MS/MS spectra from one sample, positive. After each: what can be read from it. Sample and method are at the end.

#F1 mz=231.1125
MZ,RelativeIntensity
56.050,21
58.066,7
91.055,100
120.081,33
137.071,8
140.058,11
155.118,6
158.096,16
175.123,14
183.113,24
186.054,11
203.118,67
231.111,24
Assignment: The ion is C13H15N2O2+. May be an in-source fragment. (p = 1.00). It comes off at 115 s.
Peak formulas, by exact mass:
  231.111 = C13H15N2O2+ precursor
  203.118 = C12H15N2O+ (loss of CO)
  186.054 = C11H8NO2+ (loss of C2H7N)
  175.123 = C11H15N2+ (loss of C2O2)
  158.096 = C11H12N+ (loss of C2H3NO2)
  140.058 = C6H8N2O2+•
  137.071 = C7H9N2O+ (loss of C6H6O)
  120.081 = C8H10N+
  91.055 = C7H7+
  58.066 = C3H8N+
  56.050 = C3H6N+

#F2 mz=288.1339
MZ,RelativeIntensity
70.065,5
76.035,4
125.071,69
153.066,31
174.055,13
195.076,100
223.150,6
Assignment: The ion is C15H18N3O3+. (p = 1.00). It comes off at 115 s.
Peak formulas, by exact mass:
  195.076 = C9H11N2O3+ (loss of C6H7N)
  174.055 = C10H8NO2+
  153.066 = C7H9N2O2+
  125.071 = C6H9N2O+
  70.065 = C4H8N+

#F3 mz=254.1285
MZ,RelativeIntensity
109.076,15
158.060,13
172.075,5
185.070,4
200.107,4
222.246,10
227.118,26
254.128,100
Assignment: The ion is C15H16N3O+. (p = 0.98). It comes off at 122 s.
Peak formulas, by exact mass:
  254.128 = C15H16N3O+ precursor
  227.118 = C14H15N2O+ (loss of HCN)
  200.107 = C13H14NO+ (loss of C2H2N2)
  158.060 = C10H8NO+ (loss of C5H8N2)
  109.076 = C6H9N2+

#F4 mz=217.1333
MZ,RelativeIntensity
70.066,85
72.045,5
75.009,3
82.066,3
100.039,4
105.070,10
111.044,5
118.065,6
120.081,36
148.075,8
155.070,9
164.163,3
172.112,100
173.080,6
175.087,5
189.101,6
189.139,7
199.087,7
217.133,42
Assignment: C13H17N2O+; most likely C13H16N2O as [M+H]+. No structure assigned. (p = 0.75). It comes off at 125 s.
Peak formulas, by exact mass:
  217.133 = C13H17N2O+ precursor
  189.139 = C12H17N2+ (loss of CO)
  175.087 = C10H11N2O+ (loss of C3H6)
  172.112 = C12H14N+ (loss of CH3NO)
  148.075 = C9H10NO+ (loss of C4H7N)
  120.081 = C8H10N+ (loss of C5H7NO)
  118.065 = C8H8N+ (loss of C5H9NO)
  105.070 = C8H9+
  72.045 = C3H6NO+
  70.066 = C4H8N+

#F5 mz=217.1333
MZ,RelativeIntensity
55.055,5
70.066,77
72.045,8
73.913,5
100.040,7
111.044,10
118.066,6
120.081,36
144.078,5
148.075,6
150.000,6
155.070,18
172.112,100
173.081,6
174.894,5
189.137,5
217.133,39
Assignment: The ion is C13H17N2O+. (p = 0.98). It comes off at 130 s.
Peak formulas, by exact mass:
  217.133 = C13H17N2O+ precursor
  172.112 = C12H14N+ (loss of CH3NO)
  148.075 = C9H10NO+ (loss of C4H7N)
  120.081 = C8H10N+ (loss of C5H7NO)
  118.066 = C8H8N+ (loss of C5H9NO)
  72.045 = C3H6NO+
  70.066 = C4H8N+
  55.055 = C4H7+

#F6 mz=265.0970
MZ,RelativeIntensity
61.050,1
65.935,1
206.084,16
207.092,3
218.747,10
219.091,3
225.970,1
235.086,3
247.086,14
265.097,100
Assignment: C16H13N2O2+; most likely C16H12N2O2 as [M+H]+. No structure assigned. (p = 0.95). It comes off at 137 s.
Peak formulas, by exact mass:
  265.097 = C16H13N2O2+ precursor
  247.086 = C16H11N2O+ (loss of H2O)
  235.086 = C15H11N2O+ (loss of CH2O)
  219.091 = C15H11N2+ (loss of CH2O2)
  207.092 = C14H11N2+ (loss of C2H2O2)
  206.084 = C14H10N2+•
Structure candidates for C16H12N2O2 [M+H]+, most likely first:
  Perlolyrine, OCc1ccc(-c2nccc3c2[nH]c2ccccc23)o1, p=0.40
  [2-(9H-pyrido[3,4-b]indol-1-yl)furan-3-yl]methanol, OCc1ccoc1-c1nccc2c1[nH]c1ccccc12, p=0.27
  OCc1ccc(-c2nccc3[nH]c4ccccc4c23)o1, p=0.08
  [1-(furan-3-yl)-9H-pyrido[3,4-b]indol-7-yl]methanol, OCc1ccc2c(c1)[nH]c1c(-c3ccoc3)nccc12, p=0.03
  none of these, p=0.22

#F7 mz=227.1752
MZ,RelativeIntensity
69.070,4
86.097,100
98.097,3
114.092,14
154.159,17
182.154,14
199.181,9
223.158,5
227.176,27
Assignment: The ion is C12H23N2O2+. Class: Carboxylic acids and derivatives. (p = 1.00). It comes off at 139 s.
Peak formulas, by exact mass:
  227.176 = C12H23N2O2+ precursor
  199.181 = C11H23N2O+ (loss of CO)
  182.154 = C11H20NO+ (loss of CH3NO)
  154.159 = C10H20N+ (loss of C2H3NO2)
  114.092 = C6H12NO+
  86.097 = C5H12N+

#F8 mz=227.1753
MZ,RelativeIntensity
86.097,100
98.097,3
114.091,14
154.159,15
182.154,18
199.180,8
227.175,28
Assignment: The ion is C12H23N2O2+. Class: Carboxylic acids and derivatives. (p = 1.00). It comes off at 144 s.
Peak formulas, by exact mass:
  227.175 = C12H23N2O2+ precursor
  199.180 = C11H23N2O+ (loss of CO)
  182.154 = C11H20NO+ (loss of CH3NO)
  154.159 = C10H20N+ (loss of C2H3NO2)
  114.091 = C6H12NO+
  86.097 = C5H12N+

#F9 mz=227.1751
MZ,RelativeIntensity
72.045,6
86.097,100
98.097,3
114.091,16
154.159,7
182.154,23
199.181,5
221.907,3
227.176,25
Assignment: The ion is C12H23N2O2+. Class: Carboxylic acids and derivatives. (p = 1.00). It comes off at 153 s.
Peak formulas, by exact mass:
  227.176 = C12H23N2O2+ precursor
  199.181 = C11H23N2O+ (loss of CO)
  182.154 = C11H20NO+ (loss of CH3NO)
  154.159 = C10H20N+ (loss of C2H3NO2)
  114.091 = C6H12NO+
  86.097 = C5H12N+
  72.045 = C3H6NO+

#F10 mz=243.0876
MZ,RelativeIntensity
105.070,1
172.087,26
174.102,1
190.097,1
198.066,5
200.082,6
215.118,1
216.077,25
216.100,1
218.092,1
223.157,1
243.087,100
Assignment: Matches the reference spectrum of lumichrome. Formula C12H10N4O2, ion [M+H]+, structure Cc1cc2nc3nc(O)nc(O)c3nc2cc1C. Belongs to Organoheterocyclic compounds > Pteridines and derivatives. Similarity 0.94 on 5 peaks. It comes off at 156 s.
Peak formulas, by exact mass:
  243.087 = C12H11N4O2+ precursor
  216.077 = C11H10N3O2+ (loss of HCN)
  200.082 = C11H10N3O+ (loss of HNCO)
  198.066 = C11H8N3O+ (loss of CH3NO)
  172.087 = C10H10N3+ (loss of C2HNO2)

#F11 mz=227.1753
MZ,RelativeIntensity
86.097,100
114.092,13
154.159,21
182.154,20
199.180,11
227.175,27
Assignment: The ion is C12H23N2O2+. Class: Carboxylic acids and derivatives. (p = 1.00). It comes off at 158 s.
Peak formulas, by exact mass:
  227.175 = C12H23N2O2+ precursor
  199.180 = C11H23N2O+ (loss of CO)
  182.154 = C11H20NO+ (loss of CH3NO)
  154.159 = C10H20N+ (loss of C2H3NO2)
  114.092 = C6H12NO+
  86.097 = C5H12N+

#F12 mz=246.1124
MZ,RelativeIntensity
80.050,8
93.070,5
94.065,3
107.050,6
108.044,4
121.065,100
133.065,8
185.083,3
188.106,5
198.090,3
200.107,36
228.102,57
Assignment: The ion is C14H16NO3+. (p = 1.00). It comes off at 159 s.
Peak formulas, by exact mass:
  228.102 = C14H14NO2+ (loss of H2O)
  200.107 = C13H14NO+ (loss of CH2O2)
  188.106 = C12H14NO+ (loss of C2H2O2)
  133.065 = C9H9O+
  121.065 = C8H9O+
  108.044 = C6H6NO+
  107.050 = C7H7O+
  93.070 = C7H9+
  80.050 = C5H6N+

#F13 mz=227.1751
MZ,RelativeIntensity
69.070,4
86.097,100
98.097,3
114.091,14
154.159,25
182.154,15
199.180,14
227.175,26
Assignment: The ion is C12H23N2O2+. Class: Carboxylic acids and derivatives. (p = 1.00). It comes off at 164 s.
Peak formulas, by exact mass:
  227.175 = C12H23N2O2+ precursor
  199.180 = C11H23N2O+ (loss of CO)
  182.154 = C11H20NO+ (loss of CH3NO)
  154.159 = C10H20N+ (loss of C2H3NO2)
  114.091 = C6H12NO+
  86.097 = C5H12N+
  69.070 = C5H9+

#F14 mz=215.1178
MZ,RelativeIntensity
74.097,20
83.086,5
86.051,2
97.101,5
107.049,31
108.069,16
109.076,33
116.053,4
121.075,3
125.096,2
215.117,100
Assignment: C13H15N2O+; most likely C13H14N2O as [M+H]+. No structure assigned. (p = 0.99). It comes off at 164 s.
Peak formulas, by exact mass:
  215.117 = C13H15N2O+ precursor
  121.075 = C7H9N2+ (loss of C6H6O)
  109.076 = C6H9N2+
  108.069 = C6H8N2+•
  107.049 = C7H7O+
  83.086 = C6H11+
Structure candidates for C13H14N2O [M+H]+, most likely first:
  2-[(4-aminoanilino)methyl]phenol, Nc1ccc(NCc2ccccc2O)cc1, p=0.24
  none of these, p=0.76

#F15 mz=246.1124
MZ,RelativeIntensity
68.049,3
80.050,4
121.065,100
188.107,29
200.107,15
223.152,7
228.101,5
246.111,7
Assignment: The ion is C14H16NO3+. (p = 1.00). It comes off at 184 s.
Peak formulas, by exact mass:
  246.111 = C14H16NO3+ precursor
  228.101 = C14H14NO2+ (loss of H2O)
  200.107 = C13H14NO+ (loss of CH2O2)
  188.107 = C12H14NO+ (loss of C2H2O2)
  121.065 = C8H9O+
  80.050 = C5H6N+

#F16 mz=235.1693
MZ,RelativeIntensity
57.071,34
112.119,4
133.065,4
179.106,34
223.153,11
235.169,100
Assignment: C15H23O2+; most likely C15H22O2 as [M+H]+. No structure assigned. (p = 0.90). It comes off at 197 s.
Peak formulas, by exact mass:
  235.169 = C15H23O2+ precursor
  179.106 = C11H15O2+ (loss of C4H8)
  133.065 = C9H9O+
  57.071 = C4H9+
Structure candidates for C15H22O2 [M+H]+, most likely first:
  CCc1ccc(C(=O)OC(CC)C(C)C)cc1, p=0.42
  3,5-Ditert-butyl-4-hydroxybenzaldehyde, CC(C)(C)c1cc(C=O)cc(C(C)(C)C)c1O, p=0.16
  none of these, p=0.42

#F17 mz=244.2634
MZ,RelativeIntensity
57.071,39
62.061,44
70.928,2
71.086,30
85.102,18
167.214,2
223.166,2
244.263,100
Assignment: C15H34NO+; most likely C15H33NO as [M+H]+. No structure assigned. (p = 0.99). It comes off at 237 s.
Peak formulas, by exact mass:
  244.263 = C15H34NO+ precursor
  85.102 = C6H13+
  71.086 = C5H11+
  62.061 = C2H8NO+
  57.071 = C4H9+
Structure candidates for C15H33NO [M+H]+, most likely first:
  2-(tridecan-2-ylamino)ethanol, CCCCCCCCCCCC(C)NCCO, p=0.16
  none of these, p=0.84

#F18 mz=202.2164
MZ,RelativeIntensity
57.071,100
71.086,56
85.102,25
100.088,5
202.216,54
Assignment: The ion is C12H28NO+. (p = 1.00). It comes off at 239 s.
Peak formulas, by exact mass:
  202.216 = C12H28NO+ precursor
  85.102 = C6H13+
  71.086 = C5H11+
  57.071 = C4H9+

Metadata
Source: Pseudomonas donghuensis
Mass spectrometer: Q Exactive HF
Genotype: wild type
Strain: SVBP6
Study: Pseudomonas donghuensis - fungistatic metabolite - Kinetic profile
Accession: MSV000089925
